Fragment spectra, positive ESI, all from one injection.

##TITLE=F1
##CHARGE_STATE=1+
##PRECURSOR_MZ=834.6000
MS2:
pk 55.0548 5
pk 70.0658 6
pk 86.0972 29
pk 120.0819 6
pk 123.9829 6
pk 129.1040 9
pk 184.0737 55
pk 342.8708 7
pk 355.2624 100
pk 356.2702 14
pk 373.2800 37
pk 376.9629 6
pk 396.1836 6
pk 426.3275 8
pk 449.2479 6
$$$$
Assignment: [M+H]+ of PC 40:6, C48H84NO8P (rule-based lipid annotation). tR 4.3 min.
Peak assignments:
- 55.0548 C4H7+
- 70.0658 C4H8N+
- 86.0972 C5H12N+
- 184.0737 C5H15NO4P+

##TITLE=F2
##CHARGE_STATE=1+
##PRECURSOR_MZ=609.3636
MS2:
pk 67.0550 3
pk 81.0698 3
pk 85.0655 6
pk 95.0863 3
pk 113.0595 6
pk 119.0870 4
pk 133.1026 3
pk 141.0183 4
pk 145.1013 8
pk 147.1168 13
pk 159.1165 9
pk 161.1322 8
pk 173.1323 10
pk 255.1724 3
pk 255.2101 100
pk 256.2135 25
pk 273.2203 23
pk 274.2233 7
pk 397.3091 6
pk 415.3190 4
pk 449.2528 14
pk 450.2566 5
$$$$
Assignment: Likely formula C33H52O10 ([M+H]+, ion C33H53O10+). Class: Steroids and steroid derivatives. (p = 0.97). tR 4.8 min.
Peak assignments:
- 85.0655 C5H9O+
- 113.0595 C6H9O2+
- 141.0183 C6H5O4+
- 145.1013 C11H13+
- 147.1168 C11H15+
- 159.1165 C12H15+
- 161.1322 C12H17+
- 173.1323 C13H17+
- 255.2101 C19H27+
- 273.2203 C19H29O+
- 397.3091 C27H41O2+
- 415.3190 C27H43O3+
- 449.2528 C25H37O7+

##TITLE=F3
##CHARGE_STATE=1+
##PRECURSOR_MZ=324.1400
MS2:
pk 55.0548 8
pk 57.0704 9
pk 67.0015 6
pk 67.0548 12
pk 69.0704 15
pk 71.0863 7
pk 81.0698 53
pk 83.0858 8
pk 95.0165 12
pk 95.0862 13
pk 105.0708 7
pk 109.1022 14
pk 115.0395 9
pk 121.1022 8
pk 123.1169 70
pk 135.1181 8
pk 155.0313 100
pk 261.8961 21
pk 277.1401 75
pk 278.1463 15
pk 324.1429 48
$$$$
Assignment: Likely formula C14H23NO6 ([M+Na]+, ion C14H23NNaO6+). Class: Fatty Acyls. (p = 0.92). tR 4.8 min.
Peak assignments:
- 55.0548 C4H7+
- 57.0704 C4H9+
- 67.0015 H3O4+
- 67.0548 C5H7+
- 69.0704 C5H9+
- 71.0863 C5H11+
- 81.0698 C6H9+
- 83.0858 C6H11+
- 95.0862 C7H11+
- 105.0708 C8H9+
- 115.0395 C5H7O3+
- 121.1022 C9H13+
- 123.1169 C9H15+
- 155.0313 C5H8NaO4+
- 324.1429 C14H23NNaO6+ precursor

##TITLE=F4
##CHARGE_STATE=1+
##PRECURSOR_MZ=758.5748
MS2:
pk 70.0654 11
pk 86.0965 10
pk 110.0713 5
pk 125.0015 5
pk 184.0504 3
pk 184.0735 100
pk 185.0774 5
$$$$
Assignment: Lipid PC 34:2 (C42H80NO8P, [M+H]+), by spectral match. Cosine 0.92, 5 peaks. tR 2.7 min.
Peak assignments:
- 86.0965 C5H12N+
- 184.0735 C5H15NO4P+

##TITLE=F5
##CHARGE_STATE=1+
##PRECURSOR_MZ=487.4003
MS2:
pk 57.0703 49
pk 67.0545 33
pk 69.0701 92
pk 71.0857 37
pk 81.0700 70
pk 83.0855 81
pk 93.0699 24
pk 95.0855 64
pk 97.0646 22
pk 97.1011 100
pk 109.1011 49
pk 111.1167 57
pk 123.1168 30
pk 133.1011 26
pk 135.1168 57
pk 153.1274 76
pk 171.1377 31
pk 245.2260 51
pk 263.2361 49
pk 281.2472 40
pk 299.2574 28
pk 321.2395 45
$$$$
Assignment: Likely formula C28H54O6 ([M+H]+, ion C28H55O6+). (p = 0.96). tR 5.6 min.
Peak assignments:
- 57.0703 C4H9+
- 67.0545 C5H7+
- 69.0701 C5H9+
- 71.0857 C5H11+
- 81.0700 C6H9+
- 83.0855 C6H11+
- 93.0699 C7H9+
- 95.0855 C7H11+
- 97.0646 C6H9O+
- 97.1011 C7H13+
- 109.1011 C8H13+
- 111.1167 C8H15+
- 123.1168 C9H15+
- 133.1011 C10H13+
- 135.1168 C10H15+
- 153.1274 C10H17O+
- 171.1377 C10H19O2+
- 245.2260 C18H29+
- 263.2361 C18H31O+
- 281.2472 C18H33O2+
- 299.2574 C18H35O3+
Structure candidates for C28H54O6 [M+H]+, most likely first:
- CCCCCCCCC(O)C(CCCCCCCC(=O)O)OC(=O)CC(C)CCCC(C)(C)O, p=14%
- CCCCCCCCC(OC(=O)CC(C)CCCC(C)(C)O)C(O)CCCCCCCC(=O)O, p=8%
- something else, p=78%

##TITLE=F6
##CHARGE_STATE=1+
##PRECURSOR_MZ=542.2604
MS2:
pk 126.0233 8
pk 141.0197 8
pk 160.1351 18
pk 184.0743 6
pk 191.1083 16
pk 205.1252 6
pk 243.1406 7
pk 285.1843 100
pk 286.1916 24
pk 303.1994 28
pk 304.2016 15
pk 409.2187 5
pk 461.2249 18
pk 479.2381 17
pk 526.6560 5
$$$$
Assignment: Not annotated. tR 3.4 min.

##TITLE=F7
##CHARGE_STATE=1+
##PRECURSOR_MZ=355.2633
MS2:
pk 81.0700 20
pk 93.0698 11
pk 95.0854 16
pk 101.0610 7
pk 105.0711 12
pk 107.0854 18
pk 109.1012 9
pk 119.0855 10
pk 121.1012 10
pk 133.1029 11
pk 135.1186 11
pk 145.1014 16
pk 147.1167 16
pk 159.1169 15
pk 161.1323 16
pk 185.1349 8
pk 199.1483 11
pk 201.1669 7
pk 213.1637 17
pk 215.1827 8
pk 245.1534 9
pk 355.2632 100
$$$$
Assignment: Composition C24H35O2+; not identified further. Class: Steroids and steroid derivatives. (p = 1.00) Possibly an in-source product of F1. tR 4.3 min.
Peak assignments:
- 81.0700 C6H9+
- 93.0698 C7H9+
- 95.0854 C7H11+
- 107.0854 C8H11+
- 109.1012 C8H13+
- 119.0855 C9H11+
- 121.1012 C9H13+
- 145.1014 C11H13+
- 147.1167 C11H15+
- 159.1169 C12H15+
- 161.1323 C12H17+
- 199.1483 C15H19+
- 213.1637 C16H21+
- 245.1534 C16H21O2+
- 355.2632 C24H35O2+ precursor

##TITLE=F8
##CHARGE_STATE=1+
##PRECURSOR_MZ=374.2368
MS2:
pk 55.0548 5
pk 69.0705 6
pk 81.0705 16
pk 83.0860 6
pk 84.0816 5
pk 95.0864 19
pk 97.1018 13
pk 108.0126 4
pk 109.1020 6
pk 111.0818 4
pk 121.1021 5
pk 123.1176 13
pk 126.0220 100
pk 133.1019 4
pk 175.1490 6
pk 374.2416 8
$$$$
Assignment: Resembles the [M+H]+ spectrum of FA 13:1 amide of taurine (m/z 320.1890); the precursor differs by +C4H6. That gives C19H35NO4S ([M+H]+). The link is tentative. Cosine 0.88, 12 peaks. tR 3.7 min.
Peak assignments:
- 55.0548 C4H7+
- 69.0705 C5H9+
- 81.0705 C6H9+
- 83.0860 C6H11+
- 95.0864 C7H11+
- 97.1018 C7H13+
- 109.1020 C8H13+
- 121.1021 C9H13+
- 123.1176 C9H15+
- 126.0220 C2H8NO3S+
- 133.1019 C10H13+
- 175.1490 C13H19+

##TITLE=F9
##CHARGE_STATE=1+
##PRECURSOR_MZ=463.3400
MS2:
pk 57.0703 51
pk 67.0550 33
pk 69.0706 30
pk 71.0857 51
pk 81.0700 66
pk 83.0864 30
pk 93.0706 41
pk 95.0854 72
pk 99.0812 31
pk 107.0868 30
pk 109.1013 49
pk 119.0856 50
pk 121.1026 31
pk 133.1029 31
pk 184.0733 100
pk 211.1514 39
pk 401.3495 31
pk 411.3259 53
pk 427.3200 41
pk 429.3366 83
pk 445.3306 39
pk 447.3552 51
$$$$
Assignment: Precursor ion composition C28H47O5+; no structure assigned. tR 5.4 min.
Peak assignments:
- 57.0703 C4H9+
- 67.0550 C5H7+
- 69.0706 C5H9+
- 71.0857 C5H11+
- 81.0700 C6H9+
- 83.0864 C6H11+
- 93.0706 C7H9+
- 95.0854 C7H11+
- 99.0812 C6H11O+
- 109.1013 C8H13+
- 119.0856 C9H11+
- 184.0733 C9H12O4+•
- 427.3200 C28H43O3+
- 445.3306 C28H45O4+

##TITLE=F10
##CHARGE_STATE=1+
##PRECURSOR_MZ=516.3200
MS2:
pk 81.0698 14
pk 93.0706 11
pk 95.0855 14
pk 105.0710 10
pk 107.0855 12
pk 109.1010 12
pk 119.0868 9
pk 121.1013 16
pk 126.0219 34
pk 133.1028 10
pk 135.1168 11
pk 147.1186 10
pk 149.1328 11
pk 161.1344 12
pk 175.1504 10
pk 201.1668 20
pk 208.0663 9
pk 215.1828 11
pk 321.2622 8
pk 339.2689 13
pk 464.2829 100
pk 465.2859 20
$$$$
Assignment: Ion C28H43FN5OS+; neutral C28H42FN5OS, RDBE 10; structure open. tR 4.0 min.
Peak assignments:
- 81.0698 C6H9+
- 95.0855 C7H11+
- 105.0710 C5H10FO+
- 107.0855 C8H11+
- 109.1010 C8H13+
- 119.0868 C6H12FO+
- 133.1028 C7H14FO+
- 135.1168 C10H15+
- 147.1186 C8H16FO+
- 161.1344 C9H18FO+
- 201.1668 C12H25S+
- 215.1828 C13H27S+
- 339.2689 C24H35O+

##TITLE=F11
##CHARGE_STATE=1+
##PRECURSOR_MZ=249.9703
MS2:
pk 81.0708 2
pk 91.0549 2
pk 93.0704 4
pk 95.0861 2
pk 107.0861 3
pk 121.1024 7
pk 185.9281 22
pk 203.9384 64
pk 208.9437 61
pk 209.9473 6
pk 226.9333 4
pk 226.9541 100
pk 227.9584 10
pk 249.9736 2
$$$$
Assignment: Unknown. tR 4.2 min.

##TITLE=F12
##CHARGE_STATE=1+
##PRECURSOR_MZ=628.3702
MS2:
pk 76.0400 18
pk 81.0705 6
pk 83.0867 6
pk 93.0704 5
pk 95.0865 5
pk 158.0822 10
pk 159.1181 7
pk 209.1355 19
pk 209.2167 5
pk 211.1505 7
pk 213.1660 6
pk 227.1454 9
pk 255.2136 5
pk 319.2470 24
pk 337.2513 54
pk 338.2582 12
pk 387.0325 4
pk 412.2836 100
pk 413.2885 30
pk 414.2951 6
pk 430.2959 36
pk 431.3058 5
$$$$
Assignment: Likely formula C32H53NO11 ([M+H]+, ion C32H54NO11+). Class: Steroids and steroid derivatives. (p = 0.97). tR 3.5 min.
Peak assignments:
- 76.0400 C2H6NO2+
- 81.0705 C6H9+
- 93.0704 C7H9+
- 95.0865 C7H11+
- 158.0822 C7H12NO3+
- 319.2470 C17H35O5+
- 337.2513 C24H33O+
- 338.2582 C24H34O+•
- 412.2836 C23H40O6+•
- 430.2959 C26H40NO4+
Structure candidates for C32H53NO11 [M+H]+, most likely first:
- CC(CCC(=O)NCC(=O)O)C1CCC2C3C(O)CC4CC(OC5OC(CO)C(O)C(O)C5O)CCC4(C)C3CC(O)C12C (in silico), p=18%
- something else, p=82%

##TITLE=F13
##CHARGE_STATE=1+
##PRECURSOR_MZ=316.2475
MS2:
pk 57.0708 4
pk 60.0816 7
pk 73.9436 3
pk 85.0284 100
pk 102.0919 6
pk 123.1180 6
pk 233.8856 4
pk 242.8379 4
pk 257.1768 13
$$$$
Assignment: acylcarnitine; CAR 10:0; C17H33NO4; [M+H]+. Branching and the place of the chain on the backbone are not determined. tR 3.7 min.
Peak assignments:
- 57.0708 C4H9+
- 60.0816 C3H10N+
- 85.0284 C4H5O2+
- 102.0919 C5H12NO+

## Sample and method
Source: Homo sapiens
Instrument: Q Exactive
Preparation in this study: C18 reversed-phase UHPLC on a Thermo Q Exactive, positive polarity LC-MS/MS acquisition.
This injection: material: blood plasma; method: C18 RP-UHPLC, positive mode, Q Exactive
Study: ONR HumanStudy
Accession: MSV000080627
